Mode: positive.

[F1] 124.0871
124.0875 100 C6H10N3+ precursor
107.0609 2 C6H7N2+ loss of NH3
83.1080 2
83.0613 11 C4H7N2+ loss of C2H3N
71.9927 2
Result: Ion formula C6H10N3+; adduct and structure open. Observed at 4.9 min.

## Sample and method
Organism: Mus musculus
MS platform: Q Exactive Plus
Study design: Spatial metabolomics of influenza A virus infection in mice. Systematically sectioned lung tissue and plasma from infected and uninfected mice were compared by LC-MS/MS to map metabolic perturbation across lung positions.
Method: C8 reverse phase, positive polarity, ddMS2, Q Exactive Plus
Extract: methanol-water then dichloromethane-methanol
Health: influenza
Latitude and longitude as deposited: 35.19 N, 97.44 W
Treatment: influenza A virus infection
Material: lung tissue
Title: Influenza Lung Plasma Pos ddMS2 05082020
